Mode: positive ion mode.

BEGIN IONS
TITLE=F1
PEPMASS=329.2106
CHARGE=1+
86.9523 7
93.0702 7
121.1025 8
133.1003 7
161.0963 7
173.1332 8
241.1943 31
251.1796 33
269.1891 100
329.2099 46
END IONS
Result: Ion formula C21H29O3+; adduct and structure open. (p = 0.95). Retention time: 6.3 min.
Ranked candidates: 0.13 C=C1CC23CC1CCC2C1(C)CCCC(C)(C(=O)OC)C1=CC3=O as [M+H]+; 0.09 COC(=O)C1(C)CCCC2(C)C3=CCC4CC3(C=C4C=O)CCC12 as [M+H]+; 0.09 COC(=O)C1(C)CCCC2(C)C1CCC13CC(C)(CCC12)C(=O)C3=O as [M+H-H2O]+; 0.06 C=C1CC23CCC1CC2C1(C)CCCC(C)(C(=O)OC)C1=CC3=O as [M+H]+; 0.05 CC(=O)OC1CCC2(C)C(=CCC3C4CC(O)C(=O)C4(C)CCC32)C1 as [M+H-H2O]+; 0.58 something else
Fragment ions: m/z 93.0702 C7H9+; m/z 133.1003 C10H13+ loss of C11H16O3; m/z 161.0963 C11H13O+ loss of C10H16O2; m/z 173.1332 C13H17+ loss of C8H12O3; m/z 241.1943 C18H25+ loss of C3H4O3; m/z 251.1796 C19H23+ loss of C2H6O3; m/z 269.1891 C19H25O+ loss of C2H4O2; m/z 329.2099 precursor

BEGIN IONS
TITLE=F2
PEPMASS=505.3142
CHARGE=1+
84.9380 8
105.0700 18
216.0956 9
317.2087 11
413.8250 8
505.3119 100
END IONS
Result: Unknown. Retention time: 6.9 min.

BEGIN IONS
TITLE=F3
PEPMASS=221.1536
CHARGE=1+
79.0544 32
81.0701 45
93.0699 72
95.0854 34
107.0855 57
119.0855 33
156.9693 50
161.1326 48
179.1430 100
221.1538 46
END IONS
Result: Ion formula C14H21O2+; adduct and structure open. (p = 1.00). Retention time: 6.5 min.
Fragment ions: m/z 79.0544 C6H7+ loss of C8H14O2; m/z 81.0701 C6H9+ loss of C8H12O2; m/z 93.0699 C7H9+ loss of C7H12O2; m/z 95.0854 C7H11+ loss of C7H10O2; m/z 107.0855 C8H11+ loss of C6H10O2; m/z 119.0855 C9H11+ loss of C5H10O2; m/z 161.1326 C12H17+ loss of C2H4O2; m/z 179.1430 C12H19O+ loss of C2H2O; m/z 221.1538 precursor

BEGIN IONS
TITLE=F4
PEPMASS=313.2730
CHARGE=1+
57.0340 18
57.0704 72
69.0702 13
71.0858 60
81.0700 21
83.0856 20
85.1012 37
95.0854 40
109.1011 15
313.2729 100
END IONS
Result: Ion formula C19H37O3+; adduct and structure open. Likely class: Glycerolipids. (p = 1.00). Retention time: 6.1 min.
Fragment ions: m/z 57.0340 C3H5O+; m/z 57.0704 C4H9+; m/z 69.0702 C5H9+; m/z 71.0858 C5H11+; m/z 81.0700 C6H9+; m/z 83.0856 C6H11+; m/z 85.1012 C6H13+; m/z 95.0854 C7H11+; m/z 109.1011 C8H13+; m/z 313.2729 precursor

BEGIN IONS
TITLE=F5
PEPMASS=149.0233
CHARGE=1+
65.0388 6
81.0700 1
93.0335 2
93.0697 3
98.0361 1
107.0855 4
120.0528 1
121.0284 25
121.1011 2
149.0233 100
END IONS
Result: Ion formula C8H5O3+; adduct and structure open. (p = 1.00). Retention time: 6.7 min.
Fragment ions: m/z 65.0388 C5H5+ loss of C3O3; m/z 93.0335 C6H5O+ loss of C2O2; m/z 121.0284 C7H5O2+ loss of CO; m/z 149.0233 precursor

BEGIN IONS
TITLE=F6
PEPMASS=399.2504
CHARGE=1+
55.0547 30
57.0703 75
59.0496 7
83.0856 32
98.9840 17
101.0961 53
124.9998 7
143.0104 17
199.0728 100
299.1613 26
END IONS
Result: C18H39O7P, seen as [M+H]+; assigned to Tri(butoxyethyl)phosphate, CCCCOCCOP(=O)(OCCOCCCC)OCCOCCCC. (p = 0.97). Retention time: 6.6 min.
Ranked candidates for C18H39O7P [M+H]+: 0.97 Tri(butoxyethyl)phosphate, CCCCOCCOP(=O)(OCCOCCCC)OCCOCCCC; 0.03 something else
Fragment ions: m/z 55.0547 C4H7+; m/z 57.0703 C4H9+; m/z 59.0496 C3H7O+; m/z 83.0856 C6H11+; m/z 98.9840 H4O4P+; m/z 101.0961 C6H13O+; m/z 124.9998 C2H6O4P+; m/z 143.0104 C2H8O5P+; m/z 199.0728 C6H16O5P+; m/z 299.1613 C12H28O6P+ loss of C6H12O

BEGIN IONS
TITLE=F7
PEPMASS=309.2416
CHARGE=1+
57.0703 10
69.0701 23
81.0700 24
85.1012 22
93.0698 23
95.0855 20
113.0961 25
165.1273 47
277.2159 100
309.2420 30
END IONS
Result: Ion formula C19H33O3+; adduct and structure open. (p = 1.00). Retention time: 6.5 min.
Fragment ions: m/z 57.0703 C4H9+; m/z 69.0701 C5H9+; m/z 81.0700 C6H9+; m/z 85.1012 C6H13+; m/z 93.0698 C7H9+; m/z 95.0855 C7H11+; m/z 113.0961 C7H13O+ loss of C12H20O2; m/z 165.1273 C11H17O+ loss of C8H16O2; m/z 277.2159 C18H29O2+ loss of CH4O; m/z 309.2420 precursor

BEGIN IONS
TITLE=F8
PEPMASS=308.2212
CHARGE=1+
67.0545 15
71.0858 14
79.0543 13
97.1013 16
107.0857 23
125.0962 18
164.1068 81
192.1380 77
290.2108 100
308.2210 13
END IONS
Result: C18H30NO3+; most likely C18H29NO3 as [M+H]+. No structure assigned. (p = 0.98). Retention time: 6.1 min.
Ranked candidates for C18H29NO3 [M+H]+: 0.19 CCCCCc1ccc(C(=O)CCCCCCCC(=O)O)[nH]1 (in silico); 0.81 something else
Fragment ions: m/z 67.0545 C5H7+; m/z 71.0858 C5H11+; m/z 79.0543 C6H7+; m/z 97.1013 C7H13+; m/z 107.0857 C8H11+; m/z 125.0962 C8H13O+ loss of C10H17NO2; m/z 164.1068 C10H14NO+ loss of C8H16O2; m/z 192.1380 C12H18NO+ loss of C6H12O2; m/z 290.2108 C18H28NO2+ loss of H2O; m/z 308.2210 precursor

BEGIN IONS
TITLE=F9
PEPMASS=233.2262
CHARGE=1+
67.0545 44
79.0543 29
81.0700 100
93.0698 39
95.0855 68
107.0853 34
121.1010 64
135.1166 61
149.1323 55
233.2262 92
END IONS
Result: Ion formula C17H29+; adduct and structure open. (p = 1.00). Retention time: 6.8 min.
Fragment ions: m/z 67.0545 C5H7+ loss of C12H22; m/z 79.0543 C6H7+ loss of C11H22; m/z 81.0700 C6H9+ loss of C11H20; m/z 93.0698 C7H9+ loss of C10H20; m/z 95.0855 C7H11+ loss of C10H18; m/z 107.0853 C8H11+ loss of C9H18; m/z 121.1010 C9H13+ loss of C8H16; m/z 135.1166 C10H15+ loss of C7H14; m/z 149.1323 C11H17+ loss of C6H12; m/z 233.2262 precursor

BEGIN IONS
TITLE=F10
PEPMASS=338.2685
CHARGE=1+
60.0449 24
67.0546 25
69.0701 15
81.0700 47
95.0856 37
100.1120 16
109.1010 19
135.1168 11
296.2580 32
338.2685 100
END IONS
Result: Ion formula C20H36NO3+; adduct and structure open. (p = 1.00). Retention time: 6.8 min.
Fragment ions: m/z 60.0449 C2H6NO+; m/z 67.0546 C5H7+; m/z 69.0701 C5H9+; m/z 81.0700 C6H9+; m/z 95.0856 C7H11+; m/z 100.1120 C6H14N+; m/z 109.1010 C8H13+; m/z 135.1168 C10H15+; m/z 296.2580 C18H34NO2+ loss of C2H2O; m/z 338.2685 precursor

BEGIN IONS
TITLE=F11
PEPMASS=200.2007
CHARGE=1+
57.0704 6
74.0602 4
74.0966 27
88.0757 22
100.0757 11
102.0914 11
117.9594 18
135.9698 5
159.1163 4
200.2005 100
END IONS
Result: C12H26NO+; most likely C12H25NO as [M+H]+. No structure assigned. Likely class: Fatty Acyls. (p = 0.99). Retention time: 6.0 min.
Ranked candidates for C12H25NO [M+H]+: 0.09 N,N-diethyloctanamide, CCCCCCCC(=O)N(CC)CC; 0.07 Dodecanamide, CCCCCCCCCCCC(N)=O; 0.84 something else
Fragment ions: m/z 57.0704 C4H9+ loss of C8H17NO; m/z 74.0602 C3H8NO+ loss of C9H18; m/z 74.0966 C4H12N+ loss of C8H14O; m/z 88.0757 C4H10NO+ loss of C8H16; m/z 100.0757 C5H10NO+ loss of C7H16; m/z 102.0914 C5H12NO+ loss of C7H14; m/z 200.2005 precursor

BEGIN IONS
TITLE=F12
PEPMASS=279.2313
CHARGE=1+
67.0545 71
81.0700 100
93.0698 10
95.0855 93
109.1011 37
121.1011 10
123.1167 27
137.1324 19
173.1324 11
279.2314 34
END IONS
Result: Ion formula C18H31O2+; adduct and structure open. Likely class: Fatty Acyls. (p = 1.00). Retention time: 6.4 min.
Fragment ions: m/z 67.0545 C5H7+; m/z 81.0700 C6H9+ loss of C12H22O2; m/z 93.0698 C7H9+ loss of C11H22O2; m/z 95.0855 C7H11+ loss of C11H20O2; m/z 109.1011 C8H13+ loss of C10H18O2; m/z 121.1011 C9H13+ loss of C9H18O2; m/z 123.1167 C9H15+ loss of C9H16O2; m/z 137.1324 C10H17+ loss of C8H14O2; m/z 279.2314 precursor

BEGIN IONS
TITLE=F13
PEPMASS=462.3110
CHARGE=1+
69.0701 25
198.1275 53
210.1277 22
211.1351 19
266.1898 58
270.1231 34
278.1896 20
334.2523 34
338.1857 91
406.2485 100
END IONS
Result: Level 2: echinulin | C29H39N3O2 | [M+H]+ | C=CC(C)(C)c1[nH]c2c(CC=C(C)C)cc(CC=C(C)C)cc2c1CC1NC(=O)C(C)NC1=O. Belongs to Organic acids and derivatives > Carboxylic acids and derivatives. Retention time: 6.7 min.
Fragment ions: m/z 198.1275 C14H16N+; m/z 210.1277 C15H16N+; m/z 211.1351 C15H17N+•; m/z 266.1898 C19H24N+ loss of C10H16N2O2; m/z 270.1231 C15H16N3O2+ loss of C14H24; m/z 278.1896 C20H24N+ loss of C9H16N2O2; m/z 334.2523 C24H32N+ loss of C5H8N2O2; m/z 338.1857 C20H24N3O2+ loss of C9H16; m/z 406.2485 C25H32N3O2+ loss of C4H8

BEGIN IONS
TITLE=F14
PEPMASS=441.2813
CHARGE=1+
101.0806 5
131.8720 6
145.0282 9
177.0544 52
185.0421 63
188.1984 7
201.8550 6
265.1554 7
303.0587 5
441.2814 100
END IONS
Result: No annotation. Retention time: 6.9 min.

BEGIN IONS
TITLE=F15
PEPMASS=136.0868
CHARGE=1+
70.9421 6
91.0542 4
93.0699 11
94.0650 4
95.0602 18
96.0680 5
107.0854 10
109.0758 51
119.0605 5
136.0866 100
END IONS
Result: Ion formula C7H10N3+; adduct and structure open. (p = 1.00). Retention time: 7.0 min.
Fragment ions: m/z 94.0650 C6H8N+ loss of CH2N2; m/z 95.0602 C5H7N2+ loss of C2H3N; m/z 109.0758 C6H9N2+ loss of HCN; m/z 119.0605 C7H7N2+ loss of NH3; m/z 136.0866 precursor

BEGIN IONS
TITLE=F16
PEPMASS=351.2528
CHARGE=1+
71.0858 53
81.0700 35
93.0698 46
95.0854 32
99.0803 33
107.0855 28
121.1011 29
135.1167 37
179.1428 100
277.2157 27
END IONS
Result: Ion formula C21H35O4+; adduct and structure open. (p = 1.00). Retention time: 6.0 min.
Fragment ions: m/z 71.0858 C5H11+; m/z 81.0700 C6H9+; m/z 93.0698 C7H9+; m/z 95.0854 C7H11+; m/z 99.0803 C6H11O+; m/z 107.0855 C8H11+; m/z 121.1011 C9H13+; m/z 135.1167 C10H15+; m/z 179.1428 C12H19O+ loss of C9H16O3; m/z 277.2157 C18H29O2+ loss of C3H6O2

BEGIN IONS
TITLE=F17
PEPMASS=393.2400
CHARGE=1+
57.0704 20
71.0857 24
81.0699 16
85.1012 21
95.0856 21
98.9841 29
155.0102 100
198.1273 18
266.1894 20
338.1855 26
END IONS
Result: Ion formula C19H38O6P+; adduct and structure open. Likely class: Glycerophospholipids. (p = 1.00). Retention time: 6.7 min.
Ranked candidates for C19H37O6P [M+H]+: 0.30 CPA(16:0/0:0), CCCCCCCCCCCCCCCC(=O)OCC1COP(=O)(O)O1; 0.70 something else
Fragment ions: m/z 57.0704 C4H9+; m/z 71.0857 C5H11+; m/z 81.0699 C6H9+; m/z 85.1012 C6H13+; m/z 95.0856 C7H11+; m/z 98.9841 H4O4P+; m/z 155.0102 C3H8O5P+

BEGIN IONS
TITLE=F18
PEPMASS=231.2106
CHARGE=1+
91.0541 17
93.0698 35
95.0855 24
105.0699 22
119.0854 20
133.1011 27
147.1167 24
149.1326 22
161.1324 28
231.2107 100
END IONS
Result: Ion formula C17H27+; adduct and structure open. (p = 1.00). Retention time: 6.6 min.
Fragment ions: m/z 91.0541 C7H7+ loss of C10H20; m/z 93.0698 C7H9+ loss of C10H18; m/z 95.0855 C7H11+ loss of C10H16; m/z 105.0699 C8H9+ loss of C9H18; m/z 119.0854 C9H11+ loss of C8H16; m/z 133.1011 C10H13+ loss of C7H14; m/z 147.1167 C11H15+ loss of C6H12; m/z 149.1326 C11H17+ loss of C6H10; m/z 161.1324 C12H17+ loss of C5H10; m/z 231.2107 precursor

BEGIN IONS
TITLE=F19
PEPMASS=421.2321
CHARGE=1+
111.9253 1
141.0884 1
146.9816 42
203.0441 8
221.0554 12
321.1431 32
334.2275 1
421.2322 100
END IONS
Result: C18H39NaO7P+; most likely C18H39O7P as [M+Na]+. No structure assigned. Likely class: Organic phosphoric acids and derivatives. (p = 1.00). Retention time: 6.6 min.
Ranked candidates for C18H39O7P [M+Na]+: 0.17 Tri(butoxyethyl)phosphate, CCCCOCCOP(=O)(OCCOCCCC)OCCOCCCC; 0.83 something else
Fragment ions: m/z 146.9816 C2H5NaO4P+; m/z 203.0441 C6H13NaO4P+; m/z 221.0554 C6H15NaO5P+; m/z 321.1431 C12H27NaO6P+ loss of C6H12O; m/z 421.2322 precursor

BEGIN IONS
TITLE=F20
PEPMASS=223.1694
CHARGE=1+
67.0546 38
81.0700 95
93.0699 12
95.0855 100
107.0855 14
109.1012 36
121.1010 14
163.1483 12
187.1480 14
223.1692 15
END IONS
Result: Ion formula C14H23O2+; adduct and structure open. (p = 1.00). Retention time: 6.3 min.
Fragment ions: m/z 67.0546 C5H7+ loss of C9H16O2; m/z 81.0700 C6H9+ loss of C8H14O2; m/z 93.0699 C7H9+ loss of C7H14O2; m/z 95.0855 C7H11+ loss of C7H12O2; m/z 107.0855 C8H11+ loss of C6H12O2; m/z 109.1012 C8H13+ loss of C6H10O2; m/z 121.1010 C9H13+ loss of C5H10O2; m/z 163.1483 C12H19+ loss of C2H4O2; m/z 187.1480 C14H19+ loss of 2 H2O; m/z 223.1692 precursor

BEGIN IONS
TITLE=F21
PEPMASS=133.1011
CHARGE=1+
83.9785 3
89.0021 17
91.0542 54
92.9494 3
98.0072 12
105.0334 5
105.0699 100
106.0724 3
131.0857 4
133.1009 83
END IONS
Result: Ion formula C10H13+; adduct and structure open. May be an in-source fragment. (p = 1.00). Retention time: 6.0 min.
Fragment ions: m/z 91.0542 C7H7+ loss of C3H6; m/z 105.0699 C8H9+ loss of C2H4; m/z 133.1009 precursor

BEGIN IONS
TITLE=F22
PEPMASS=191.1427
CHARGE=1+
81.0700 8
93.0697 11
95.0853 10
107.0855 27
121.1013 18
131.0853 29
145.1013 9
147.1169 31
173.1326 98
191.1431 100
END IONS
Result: Ion formula C13H19O+; adduct and structure open. (p = 1.00). Retention time: 6.4 min.
Fragment ions: m/z 81.0700 C6H9+ loss of C7H10O; m/z 93.0697 C7H9+ loss of C6H10O; m/z 95.0853 C7H11+ loss of C6H8O; m/z 107.0855 C8H11+ loss of C5H8O; m/z 121.1013 C9H13+ loss of C4H6O; m/z 131.0853 C10H11+ loss of C3H8O; m/z 145.1013 C11H13+ loss of C2H6O; m/z 147.1169 C11H15+ loss of C2H4O; m/z 173.1326 C13H17+ loss of H2O; m/z 191.1431 precursor

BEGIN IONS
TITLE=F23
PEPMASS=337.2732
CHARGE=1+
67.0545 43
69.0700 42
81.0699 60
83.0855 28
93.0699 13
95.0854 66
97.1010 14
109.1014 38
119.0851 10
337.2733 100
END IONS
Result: Ion formula C21H37O3+; adduct and structure open. (p = 1.00). Retention time: 6.4 min.
Fragment ions: m/z 67.0545 C5H7+; m/z 69.0700 C5H9+; m/z 81.0699 C6H9+; m/z 83.0855 C6H11+; m/z 93.0699 C7H9+; m/z 95.0854 C7H11+; m/z 97.1010 C7H13+; m/z 109.1014 C8H13+; m/z 119.0851 C9H11+; m/z 337.2733 precursor

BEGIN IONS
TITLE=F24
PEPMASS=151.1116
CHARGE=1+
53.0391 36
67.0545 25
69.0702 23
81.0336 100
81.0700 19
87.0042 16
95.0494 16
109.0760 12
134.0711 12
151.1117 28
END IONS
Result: Ion formula C10H15O+; adduct and structure open. May be an in-source fragment. (p = 1.00). Retention time: 6.6 min.
Fragment ions: m/z 53.0391 C4H5+ loss of C6H10O; m/z 67.0545 C5H7+ loss of C5H8O; m/z 69.0702 C5H9+ loss of C5H6O; m/z 81.0336 C5H5O+ loss of C5H10; m/z 81.0700 C6H9+ loss of C4H6O; m/z 95.0494 C6H7O+ loss of C4H8; m/z 151.1117 precursor

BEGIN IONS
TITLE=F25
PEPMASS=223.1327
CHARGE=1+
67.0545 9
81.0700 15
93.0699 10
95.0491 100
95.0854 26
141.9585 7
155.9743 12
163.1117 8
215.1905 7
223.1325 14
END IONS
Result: Ion formula C13H19O3+; adduct and structure open. (p = 0.99). Retention time: 6.0 min.
Fragment ions: m/z 67.0545 C5H7+ loss of C8H12O3; m/z 81.0700 C6H9+ loss of C7H10O3; m/z 93.0699 C7H9+ loss of C6H10O3; m/z 95.0491 C6H7O+ loss of C7H12O2; m/z 95.0854 C7H11+ loss of C6H8O3; m/z 163.1117 C11H15O+ loss of C2H4O2; m/z 223.1325 precursor

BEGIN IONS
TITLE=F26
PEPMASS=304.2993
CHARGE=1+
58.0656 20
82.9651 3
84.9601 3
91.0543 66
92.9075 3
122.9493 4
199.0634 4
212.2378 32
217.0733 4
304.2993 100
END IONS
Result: Benzododecinium, CCCCCCCCCCCC[N+](C)(C)Cc1ccccc1 or a close isomer (C21H38N, [M]+). Likely class: Benzene and substituted derivatives. (p = 0.96). Retention time: 6.3 min.
Ranked candidates for C21H38N [M]+: 0.96 Benzododecinium, CCCCCCCCCCCC[N+](C)(C)Cc1ccccc1; 0.04 something else
Fragment ions: m/z 58.0656 C3H8N+; m/z 91.0543 C7H7+; m/z 212.2378 C14H30N+ loss of C7H8; m/z 304.2993 precursor

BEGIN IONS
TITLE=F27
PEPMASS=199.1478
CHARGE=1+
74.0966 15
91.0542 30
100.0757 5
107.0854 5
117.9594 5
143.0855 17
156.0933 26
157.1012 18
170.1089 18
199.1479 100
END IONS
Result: Ion formula C15H19+; adduct and structure open. (p = 0.99). Retention time: 6.1 min.
Fragment ions: m/z 91.0542 C7H7+ loss of C8H12; m/z 107.0854 C8H11+ loss of C7H8; m/z 143.0855 C11H11+ loss of C4H8; m/z 156.0933 C12H12+•; m/z 157.1012 C12H13+ loss of C3H6; m/z 170.1089 C13H14+•; m/z 199.1479 precursor

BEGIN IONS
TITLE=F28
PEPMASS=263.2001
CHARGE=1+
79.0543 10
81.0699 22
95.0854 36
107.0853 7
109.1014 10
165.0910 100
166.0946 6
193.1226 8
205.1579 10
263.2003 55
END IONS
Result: Ion formula C17H27O2+; adduct and structure open. (p = 0.99). Retention time: 6.2 min.
Ranked candidates for C17H26O2 [M+H]+: 0.15 2-butyl-2,5,7,8-tetramethyl-3,4-dihydrochromen-6-ol, CCCCC1(C)CCc2c(C)c(O)c(C)c(C)c2O1; 0.14 Cc1c(C)c2c(c(C)c1O)CCC(C)(CC(C)C)O2; 0.06 2,2-dimethyl-4,7-di(propan-2-yl)-3,4-dihydrochromen-6-ol, CC(C)c1cc2c(cc1O)C(C(C)C)CC(C)(C)O2; 0.06 2-tert-butyl-2,5,7,8-tetramethyl-3,4-dihydrochromen-6-ol, Cc1c(C)c2c(c(C)c1O)CCC(C)(C(C)(C)C)O2; 0.03 2,2,5,7,8-pentamethyl-3-propan-2-yl-3,4-dihydrochromen-6-ol, Cc1c(C)c2c(c(C)c1O)CC(C(C)C)C(C)(C)O2; 0.56 something else
Fragment ions: m/z 79.0543 C6H7+ loss of C11H20O2; m/z 81.0699 C6H9+ loss of C11H18O2; m/z 95.0854 C7H11+ loss of C10H16O2; m/z 107.0853 C8H11+ loss of C9H16O2; m/z 109.1014 C8H13+ loss of C9H14O2; m/z 165.0910 C10H13O2+ loss of C7H14; m/z 193.1226 C12H17O2+ loss of C5H10; m/z 205.1579 C14H21O+ loss of C3H6O; m/z 263.2003 precursor

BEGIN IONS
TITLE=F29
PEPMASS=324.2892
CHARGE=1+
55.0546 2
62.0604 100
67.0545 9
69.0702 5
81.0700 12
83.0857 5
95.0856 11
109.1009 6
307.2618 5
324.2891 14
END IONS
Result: [M+H]+ of NAE 18:2, C20H37NO2. (p = 0.99). Retention time: 7.0 min.
Fragment ions: m/z 62.0604 C2H8NO+; m/z 67.0545 C5H7+; m/z 69.0702 C5H9+; m/z 81.0700 C6H9+; m/z 83.0857 C6H11+; m/z 95.0856 C7H11+; m/z 109.1009 C8H13+; m/z 307.2618 C20H35O2+ loss of NH3; m/z 324.2891 precursor

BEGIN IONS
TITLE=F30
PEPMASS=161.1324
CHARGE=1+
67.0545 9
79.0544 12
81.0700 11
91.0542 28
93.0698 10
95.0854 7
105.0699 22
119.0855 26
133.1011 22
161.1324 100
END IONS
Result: Ion formula C12H17+; adduct and structure open. (p = 0.99). Retention time: 6.5 min.
Fragment ions: m/z 67.0545 C5H7+ loss of C7H10; m/z 79.0544 C6H7+ loss of C6H10; m/z 81.0700 C6H9+ loss of C6H8; m/z 91.0542 C7H7+ loss of C5H10; m/z 93.0698 C7H9+ loss of C5H8; m/z 95.0854 C7H11+ loss of C5H6; m/z 105.0699 C8H9+ loss of C4H8; m/z 119.0855 C9H11+ loss of C3H6; m/z 133.1011 C10H13+ loss of C2H4; m/z 161.1324 precursor

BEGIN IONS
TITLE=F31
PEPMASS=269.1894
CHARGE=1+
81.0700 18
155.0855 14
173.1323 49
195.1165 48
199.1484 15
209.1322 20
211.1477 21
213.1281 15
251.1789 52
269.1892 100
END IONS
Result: Ion formula C19H25O+; adduct and structure open. (p = 1.00). Retention time: 6.3 min.
Fragment ions: m/z 81.0700 C6H9+ loss of C13H16O; m/z 155.0855 C12H11+ loss of C7H14O; m/z 173.1323 C13H17+ loss of C6H8O; m/z 195.1165 C15H15+ loss of C4H10O; m/z 199.1484 C15H19+ loss of C4H6O; m/z 209.1322 C16H17+ loss of C3H8O; m/z 211.1477 C16H19+ loss of C3H6O; m/z 213.1281 C15H17O+ loss of C4H8; m/z 251.1789 C19H23+ loss of H2O; m/z 269.1892 precursor

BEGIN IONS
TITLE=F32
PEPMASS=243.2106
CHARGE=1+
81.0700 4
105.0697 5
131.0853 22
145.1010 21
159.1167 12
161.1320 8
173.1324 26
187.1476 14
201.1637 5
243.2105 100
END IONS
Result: Ion formula C18H27+; adduct and structure open. (p = 1.00). Retention time: 6.8 min.
Ranked candidates for C18H28O [M+H-H2O]+: 0.04 CCC=CCC=CCC=CC=CC(O)CC=CCC (in silico); 0.03 CCC=CCC=CC=CC(O)CC=CCC=CCC (in silico); 0.03 CCC=CCC=CCC=CCC=CC=CC(O)CC (in silico); 0.90 something else
Fragment ions: m/z 81.0700 C6H9+ loss of C12H18; m/z 105.0697 C8H9+ loss of C10H18; m/z 131.0853 C10H11+ loss of C8H16; m/z 145.1010 C11H13+ loss of C7H14; m/z 159.1167 C12H15+ loss of C6H12; m/z 161.1320 C12H17+ loss of C6H10; m/z 173.1324 C13H17+ loss of C5H10; m/z 187.1476 C14H19+ loss of C4H8; m/z 201.1637 C15H21+ loss of C3H6; m/z 243.2105 precursor

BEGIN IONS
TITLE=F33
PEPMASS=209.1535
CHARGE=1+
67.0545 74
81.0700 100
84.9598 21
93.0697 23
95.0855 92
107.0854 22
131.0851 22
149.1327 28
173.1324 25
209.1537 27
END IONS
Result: Ion formula C13H21O2+; adduct and structure open. (p = 1.00). Retention time: 6.3 min.
Fragment ions: m/z 67.0545 C5H7+ loss of C8H14O2; m/z 81.0700 C6H9+ loss of C7H12O2; m/z 93.0697 C7H9+ loss of C6H12O2; m/z 95.0855 C7H11+ loss of C6H10O2; m/z 107.0854 C8H11+ loss of C5H10O2; m/z 131.0851 C10H11+ loss of C3H10O2; m/z 149.1327 C11H17+ loss of C2H4O2; m/z 173.1324 C13H17+ loss of 2 H2O; m/z 209.1537 precursor

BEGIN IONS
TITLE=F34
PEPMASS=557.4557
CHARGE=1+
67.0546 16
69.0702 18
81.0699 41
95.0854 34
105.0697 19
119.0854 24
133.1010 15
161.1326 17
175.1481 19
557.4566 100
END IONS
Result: Ion formula probably C36H61O4+. (p = 0.70). Retention time: 6.4 min.
Fragment ions: m/z 67.0546 C5H7+; m/z 69.0702 C5H9+; m/z 81.0699 C6H9+; m/z 95.0854 C7H11+; m/z 105.0697 C8H9+; m/z 119.0854 C9H11+; m/z 133.1010 C10H13+; m/z 161.1326 C12H17+; m/z 175.1481 C13H19+; m/z 557.4566 precursor

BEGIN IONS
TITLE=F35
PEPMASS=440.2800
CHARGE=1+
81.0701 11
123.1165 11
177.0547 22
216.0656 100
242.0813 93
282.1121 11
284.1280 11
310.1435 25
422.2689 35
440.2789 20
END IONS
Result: C27H38NO4+; most likely C27H37NO4 as [M+H]+. No structure assigned. Likely class: Prenol lipids. (p = 0.83). Retention time: 7.0 min.
Ranked candidates for C27H37NO4 [M+H]+: 0.45 N-demethylsambutoxin, CCC(C)CC(C)C=C(C)C1OC(c2c(O)c(-c3ccc(O)cc3)c[nH]c2=O)CCC1C; 0.55 something else
Fragment ions: m/z 81.0701 C6H9+; m/z 123.1165 C9H15+; m/z 177.0547 C10H9O3+; m/z 216.0656 C12H10NO3+; m/z 242.0813 C14H12NO3+ loss of C13H26O; m/z 282.1121 C17H16NO3+ loss of C10H22O; m/z 284.1280 C17H18NO3+ loss of C10H20O; m/z 310.1435 C19H20NO3+ loss of C8H18O; m/z 422.2689 C27H36NO3+ loss of H2O; m/z 440.2789 precursor

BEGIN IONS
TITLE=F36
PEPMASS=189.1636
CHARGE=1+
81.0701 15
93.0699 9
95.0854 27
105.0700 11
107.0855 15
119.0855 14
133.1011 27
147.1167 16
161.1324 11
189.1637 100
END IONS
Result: Ion formula C14H21+; adduct and structure open. (p = 1.00). Retention time: 6.4 min.
Fragment ions: m/z 81.0701 C6H9+ loss of C8H12; m/z 93.0699 C7H9+ loss of C7H12; m/z 95.0854 C7H11+ loss of C7H10; m/z 105.0700 C8H9+ loss of C6H12; m/z 107.0855 C8H11+ loss of C6H10; m/z 119.0855 C9H11+ loss of C5H10; m/z 133.1011 C10H13+ loss of C4H8; m/z 147.1167 C11H15+ loss of C3H6; m/z 161.1324 C12H17+ loss of C2H4; m/z 189.1637 precursor

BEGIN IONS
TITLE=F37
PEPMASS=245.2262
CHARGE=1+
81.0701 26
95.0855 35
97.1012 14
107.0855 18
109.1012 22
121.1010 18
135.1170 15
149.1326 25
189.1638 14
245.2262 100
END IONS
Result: Ion formula C18H29+; adduct and structure open. (p = 1.00). Retention time: 6.4 min.
Fragment ions: m/z 81.0701 C6H9+ loss of C12H20; m/z 95.0855 C7H11+ loss of C11H18; m/z 97.1012 C7H13+ loss of C11H16; m/z 107.0855 C8H11+ loss of C10H18; m/z 109.1012 C8H13+ loss of C10H16; m/z 121.1010 C9H13+ loss of C9H16; m/z 135.1170 C10H15+ loss of C8H14; m/z 149.1326 C11H17+ loss of C7H12; m/z 189.1638 C14H21+ loss of C4H8; m/z 245.2262 precursor

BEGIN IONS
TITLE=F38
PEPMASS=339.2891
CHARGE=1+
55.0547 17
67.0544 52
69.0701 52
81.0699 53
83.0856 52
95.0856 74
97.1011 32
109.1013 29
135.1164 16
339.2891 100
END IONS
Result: C21H39O3+; most likely C21H40O4 as [M+H-H2O]+. No structure assigned. Likely class: Glycerolipids. (p = 0.96). Retention time: 6.1 min.
Fragment ions: m/z 55.0547 C4H7+; m/z 67.0544 C5H7+; m/z 69.0701 C5H9+; m/z 81.0699 C6H9+; m/z 83.0856 C6H11+; m/z 95.0856 C7H11+; m/z 97.1011 C7H13+; m/z 109.1013 C8H13+; m/z 135.1164 C10H15+; m/z 339.2891 precursor

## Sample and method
Source given for the study: C57BL/6N
Mass spectrometer: Q Exactive
Sample: latitude and longitude as deposited: 42.06 N, 87.67 W; method: C18 reverse phase, positive mode, Q Exactive; time: post stress; material: rodent bedding; extract: methanol-water (1:1)
Dataset: ONR Primary - Stool
